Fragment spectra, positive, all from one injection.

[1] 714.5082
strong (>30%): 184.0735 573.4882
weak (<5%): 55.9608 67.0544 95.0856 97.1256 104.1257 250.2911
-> Ion formula C39H73NO8P+; adduct and structure open.
Peak assignments: 95.0856 = C7H11+ | 184.0735 = C5H15NO4P+ | 573.4882 = C37H65O4+

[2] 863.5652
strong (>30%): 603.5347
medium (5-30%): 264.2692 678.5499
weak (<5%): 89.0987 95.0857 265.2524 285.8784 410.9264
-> Ion C45H84O13P+, likely [M+H]+ of C45H83O13P; structure open.
Peak assignments: 95.0857 = C7H11+ | 265.2524 = C18H33O+ | 603.5347 = C39H71O4+

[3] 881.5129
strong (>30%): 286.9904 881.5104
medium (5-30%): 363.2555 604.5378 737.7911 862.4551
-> No annotation.

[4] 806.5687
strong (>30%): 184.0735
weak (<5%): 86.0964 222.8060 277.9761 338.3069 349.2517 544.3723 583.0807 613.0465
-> Lipid: PC 38:6 (C46H80NO8P, [M+H]+).
Peak assignments: 184.0735 = C5H15NO4P+

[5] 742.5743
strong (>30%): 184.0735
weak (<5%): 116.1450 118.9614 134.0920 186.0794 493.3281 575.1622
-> Lipid: PC O-34:3 (C42H80NO7P, [M+H]+).
Peak assignments: 184.0735 = C5H15NO4P+

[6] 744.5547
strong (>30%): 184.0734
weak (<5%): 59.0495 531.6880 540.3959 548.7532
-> Ion formula C41H79NO8P+; adduct and structure open. Likely class: Glycerophospholipids.
Peak assignments: 184.0734 = C5H15NO4P+

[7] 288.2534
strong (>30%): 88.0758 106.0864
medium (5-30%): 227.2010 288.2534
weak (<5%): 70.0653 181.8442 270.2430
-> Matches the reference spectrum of Lauryl diethanolamide. Formula C16H33NO3, ion [M+H]+, structure CCCCCCCCCCCC(=O)N(CCO)CCO. Chain, branch and double-bond positions are not determined. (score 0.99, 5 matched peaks).
Peak assignments: 70.0653 = C4H8N+ | 88.0758 = C4H10NO+ | 106.0864 = C4H12NO2+ | 227.2010 = C14H27O2+ loss of C2H7NO | 270.2430 = C16H32NO2+ loss of H2O | 288.2534 = C16H34NO3+ (precursor)

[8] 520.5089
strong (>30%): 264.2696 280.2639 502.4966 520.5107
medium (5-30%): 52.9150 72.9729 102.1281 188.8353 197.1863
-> Ion formula C34H66NO2+; adduct and structure open.
Peak assignments: 102.1281 = C6H16N+ | 264.2696 = C18H34N+ | 280.2639 = C18H34NO+ | 502.4966 = C34H64NO+ loss of H2O | 520.5107 = C34H66NO2+ (precursor)

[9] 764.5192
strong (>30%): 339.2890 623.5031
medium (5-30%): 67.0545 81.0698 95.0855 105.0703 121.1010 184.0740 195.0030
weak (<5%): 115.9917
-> Ion formula C43H75NO8P+; adduct and structure open.
Peak assignments: 67.0545 = C5H7+ | 81.0698 = C6H9+ | 95.0855 = C7H11+ | 105.0703 = C8H9+ | 121.1010 = C9H13+ | 184.0740 = C5H15NO4P+ | 339.2890 = C21H39O3+ | 623.5031 = C41H67O4+

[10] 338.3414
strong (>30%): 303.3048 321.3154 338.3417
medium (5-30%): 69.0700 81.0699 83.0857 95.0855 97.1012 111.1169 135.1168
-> Lipid FA 22:1 amide (C22H43NO, [M+H]+), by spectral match.
Peak assignments: 69.0700 = C5H9+ | 81.0699 = C6H9+ | 83.0857 = C6H11+ | 95.0855 = C7H11+ | 97.1012 = C7H13+ | 111.1169 = C8H15+ | 135.1168 = C10H15+ | 303.3048 = C22H39+ loss of H2O + NH3 | 321.3154 = C22H41O+ loss of NH3 | 338.3417 = C22H44NO+ (precursor)

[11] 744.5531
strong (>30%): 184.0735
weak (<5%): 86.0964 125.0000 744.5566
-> Ion C41H79NO8P+, likely [M+H]+ of C41H78NO8P; structure open.
Peak assignments: 184.0735 = C5H15NO4P+ | 744.5566 = C41H79NO8P+ (precursor)

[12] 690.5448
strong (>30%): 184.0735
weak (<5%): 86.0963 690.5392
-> Ion formula C38H77NO7P+; adduct and structure open.
Peak assignments: 184.0735 = C5H15NO4P+ | 690.5392 = C38H77NO7P+ (precursor)

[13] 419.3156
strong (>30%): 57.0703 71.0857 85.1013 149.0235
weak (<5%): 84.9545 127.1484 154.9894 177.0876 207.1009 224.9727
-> Level 4: C26H43O4+.
Peak assignments: 57.0703 = C4H9+ | 71.0857 = C5H11+ | 85.1013 = C6H13+ | 127.1484 = C9H19+ | 149.0235 = C8H5O3+

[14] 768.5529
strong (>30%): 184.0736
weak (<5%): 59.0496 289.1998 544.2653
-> Tentative composition C43H79NO8P+.
Peak assignments: 184.0736 = C5H15NO4P+

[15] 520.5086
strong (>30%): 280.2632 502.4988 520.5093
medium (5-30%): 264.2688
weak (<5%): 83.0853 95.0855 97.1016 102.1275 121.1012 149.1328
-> Ion formula C34H66NO2+; adduct and structure open.
Peak assignments: 95.0855 = C7H11+ | 97.1016 = C7H13+ | 102.1275 = C6H16N+ | 121.1012 = C9H13+ | 149.1328 = C11H17+ | 264.2688 = C18H34N+ | 280.2632 = C18H34NO+ | 502.4988 = C34H64NO+ loss of H2O | 520.5093 = C34H66NO2+ (precursor)

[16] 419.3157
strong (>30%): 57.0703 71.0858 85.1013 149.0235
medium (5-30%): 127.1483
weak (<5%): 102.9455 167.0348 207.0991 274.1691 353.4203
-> The ion is best explained as C26H43O4+.
Peak assignments: 57.0703 = C4H9+ | 71.0858 = C5H11+ | 85.1013 = C6H13+ | 127.1483 = C9H19+ | 149.0235 = C8H5O3+

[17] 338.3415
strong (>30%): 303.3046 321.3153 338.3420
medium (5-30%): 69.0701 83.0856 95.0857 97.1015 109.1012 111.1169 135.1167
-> [M+H]+ of FA 22:1 amide, C22H43NO; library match, given at the level the spectrum supports.
Peak assignments: 69.0701 = C5H9+ | 83.0856 = C6H11+ | 95.0857 = C7H11+ | 97.1015 = C7H13+ | 109.1012 = C8H13+ | 111.1169 = C8H15+ | 135.1167 = C10H15+ | 303.3046 = C22H39+ loss of H2O + NH3 | 321.3153 = C22H41O+ loss of NH3 | 338.3420 = C22H44NO+ (precursor)

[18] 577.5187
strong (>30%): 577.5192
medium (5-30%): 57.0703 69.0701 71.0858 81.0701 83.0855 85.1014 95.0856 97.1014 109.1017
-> Ion formula C37H69O4+; adduct and structure open.
Peak assignments: 57.0703 = C4H9+ | 69.0701 = C5H9+ | 71.0858 = C5H11+ | 81.0701 = C6H9+ | 83.0855 = C6H11+ | 85.1014 = C6H13+ | 95.0856 = C7H11+ | 97.1014 = C7H13+ | 109.1017 = C8H13+ | 577.5192 = C37H69O4+ (precursor)

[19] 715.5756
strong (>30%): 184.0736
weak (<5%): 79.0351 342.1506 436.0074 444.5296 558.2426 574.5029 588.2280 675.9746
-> [M+H]+ of SM 35:2;O2, C40H79N2O6P (rule-based lipid annotation).
Peak assignments: 184.0736 = C5H15NO4P+

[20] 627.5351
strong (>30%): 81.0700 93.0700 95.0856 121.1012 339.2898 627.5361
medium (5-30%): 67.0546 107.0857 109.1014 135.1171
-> Ion C41H71O4+, likely [M+H-H2O]+ of C41H72O5; structure open.
Peak assignments: 67.0546 = C5H7+ | 81.0700 = C6H9+ | 93.0700 = C7H9+ | 95.0856 = C7H11+ | 107.0857 = C8H11+ | 109.1014 = C8H13+ | 121.1012 = C9H13+ | 135.1171 = C10H15+ | 339.2898 = C21H39O3+ | 627.5361 = C41H71O4+ (precursor)

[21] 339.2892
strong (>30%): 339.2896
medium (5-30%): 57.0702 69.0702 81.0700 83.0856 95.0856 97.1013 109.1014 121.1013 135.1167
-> Ion formula C21H39O3+; adduct and structure open. Likely class: Glycerolipids. May be an in-source fragment.
Peak assignments: 57.0702 = C4H9+ | 69.0702 = C5H9+ | 81.0700 = C6H9+ | 83.0856 = C6H11+ | 95.0856 = C7H11+ | 97.1013 = C7H13+ | 109.1014 = C8H13+ | 121.1013 = C9H13+ | 135.1167 = C10H15+ | 339.2896 = C21H39O3+ (precursor)

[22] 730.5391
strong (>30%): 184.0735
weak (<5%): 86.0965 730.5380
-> Ion formula C40H77NO8P+; adduct and structure open. Likely class: Glycerophospholipids.
Peak assignments: 184.0735 = C5H15NO4P+ | 730.5380 = C40H77NO8P+ (precursor)

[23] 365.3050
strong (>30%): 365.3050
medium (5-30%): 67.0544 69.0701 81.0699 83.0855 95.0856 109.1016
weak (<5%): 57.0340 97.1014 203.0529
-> Tentative composition C23H41O3+.
Peak assignments: 57.0340 = C3H5O+ | 67.0544 = C5H7+ | 69.0701 = C5H9+ | 81.0699 = C6H9+ | 83.0855 = C6H11+ | 95.0856 = C7H11+ | 97.1014 = C7H13+ | 109.1016 = C8H13+ | 365.3050 = C23H41O3+ (precursor)

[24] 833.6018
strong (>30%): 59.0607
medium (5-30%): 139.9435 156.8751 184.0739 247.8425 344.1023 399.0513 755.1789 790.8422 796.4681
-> Ion formula C44H86N2O10P+; adduct and structure open. This ion alone may not settle the call.
Peak assignments: 59.0607 = C2H7N2+ | 184.0739 = C5H15NO4P+

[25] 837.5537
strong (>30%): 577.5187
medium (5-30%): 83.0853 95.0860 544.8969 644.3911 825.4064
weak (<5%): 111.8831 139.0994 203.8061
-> Ion C43H82O13P+, likely [M+H]+ of C43H81O13P; structure open.
Peak assignments: 83.0853 = C6H11+ | 95.0860 = C7H11+ | 577.5187 = C37H69O4+

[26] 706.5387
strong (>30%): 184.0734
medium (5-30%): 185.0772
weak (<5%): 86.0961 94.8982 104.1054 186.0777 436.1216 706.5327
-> Fragments are those of a phosphatidylcholine. Mass fits PC 30:0, C38H76NO8P, as [M+H]+.
Peak assignments: 184.0734 = C5H15NO4P+ | 706.5327 = C38H77NO8P+ (precursor)

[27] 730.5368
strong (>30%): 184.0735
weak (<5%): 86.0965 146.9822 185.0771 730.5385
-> Ion formula C40H77NO8P+; adduct and structure open.
Peak assignments: 184.0735 = C5H15NO4P+ | 730.5385 = C40H77NO8P+ (precursor)

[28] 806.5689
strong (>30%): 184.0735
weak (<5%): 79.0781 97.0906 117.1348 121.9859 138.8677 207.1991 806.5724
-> phosphatidylcholine; PC 38:6; C46H80NO8P; [M+H]+.
Peak assignments: 184.0735 = C5H15NO4P+ | 806.5724 = C46H81NO8P+ (precursor)

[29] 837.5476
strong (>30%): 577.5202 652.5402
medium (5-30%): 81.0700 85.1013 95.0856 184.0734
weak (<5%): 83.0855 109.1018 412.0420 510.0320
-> Ion C43H82O13P+, likely [M+H]+ of C43H81O13P; structure open.
Peak assignments: 81.0700 = C6H9+ | 83.0855 = C6H11+ | 85.1013 = C6H13+ | 95.0856 = C7H11+ | 109.1018 = C8H13+ | 577.5202 = C37H69O4+

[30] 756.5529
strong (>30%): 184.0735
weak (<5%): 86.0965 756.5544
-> Ion C42H79NO8P+, likely [M+H]+ of C42H78NO8P; structure open.
Peak assignments: 184.0735 = C5H15NO4P+ | 756.5544 = C42H79NO8P+ (precursor)

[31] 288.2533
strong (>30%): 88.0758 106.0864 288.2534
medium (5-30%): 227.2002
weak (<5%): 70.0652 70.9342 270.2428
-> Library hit: Lauryl diethanolamide; C16H33NO3; [M+H]+; O=C(CCCCCCCCCCC)N(CCO)CCO. Chain isomers are possible. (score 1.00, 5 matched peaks).
Peak assignments: 70.0652 = C4H8N+ | 88.0758 = C4H10NO+ | 106.0864 = C4H12NO2+ | 227.2002 = C14H27O2+ loss of C2H7NO | 270.2428 = C16H32NO2+ loss of H2O | 288.2534 = C16H34NO3+ (precursor)

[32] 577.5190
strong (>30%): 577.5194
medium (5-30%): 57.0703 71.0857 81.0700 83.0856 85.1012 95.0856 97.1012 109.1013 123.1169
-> Ion formula C37H69O4+; adduct and structure open. Likely class: Glycerolipids.
Peak assignments: 57.0703 = C4H9+ | 71.0857 = C5H11+ | 81.0700 = C6H9+ | 83.0856 = C6H11+ | 85.1012 = C6H13+ | 95.0856 = C7H11+ | 97.1012 = C7H13+ | 109.1013 = C8H13+ | 123.1169 = C9H15+ | 577.5194 = C37H69O4+ (precursor)

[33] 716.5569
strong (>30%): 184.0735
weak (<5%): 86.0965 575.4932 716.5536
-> Ion C40H79NO7P+, likely [M+H]+ of C40H78NO7P; structure open.
Peak assignments: 184.0735 = C5H15NO4P+ | 716.5536 = C40H79NO7P+ (precursor)

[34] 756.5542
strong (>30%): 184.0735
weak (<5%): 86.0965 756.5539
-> Ion C42H79NO8P+, likely [M+H]+ of C42H78NO8P; structure open.
Peak assignments: 184.0735 = C5H15NO4P+ | 756.5539 = C42H79NO8P+ (precursor)

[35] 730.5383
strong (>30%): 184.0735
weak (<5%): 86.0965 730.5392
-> Ion formula C40H77NO8P+; adduct and structure open.
Peak assignments: 184.0735 = C5H15NO4P+ | 730.5392 = C40H77NO8P+ (precursor)

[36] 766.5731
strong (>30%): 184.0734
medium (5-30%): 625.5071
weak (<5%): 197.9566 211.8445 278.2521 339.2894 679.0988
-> [M+H]+ of PC O-36:5, C44H80NO7P (rule-based lipid annotation).
Peak assignments: 184.0734 = C5H15NO4P+ | 339.2894 = C21H39O3+

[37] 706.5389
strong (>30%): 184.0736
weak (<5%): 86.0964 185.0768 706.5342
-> Ion C38H77NO8P+, likely [M+H]+ of C38H76NO8P; structure open. Likely class: Glycerophospholipids.
Peak assignments: 184.0736 = C5H15NO4P+ | 706.5342 = C38H77NO8P+ (precursor)

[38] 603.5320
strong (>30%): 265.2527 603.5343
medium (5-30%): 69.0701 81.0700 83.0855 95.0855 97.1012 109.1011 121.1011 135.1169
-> Ion C39H71O4+, likely [M+H-H2O]+ of C39H72O5; structure open.
Peak assignments: 69.0701 = C5H9+ | 81.0700 = C6H9+ | 83.0855 = C6H11+ | 95.0855 = C7H11+ | 97.1012 = C7H13+ | 109.1011 = C8H13+ | 121.1011 = C9H13+ | 135.1169 = C10H15+ | 265.2527 = C18H33O+ | 603.5343 = C39H71O4+ (precursor)

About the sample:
Sample origin: Homo sapiens
Acquired on: Thermo Q Exactive Orbitrap
Run details: material: LNCaP AI cells; method: positive polarity, reversed-phase C18; strain: LNCaP AI; extract: butanol-methanol (1:1); chromatography: Reversed phase; Acquity CSH C18 (100 x 2.1mm, 1.7um)
Title: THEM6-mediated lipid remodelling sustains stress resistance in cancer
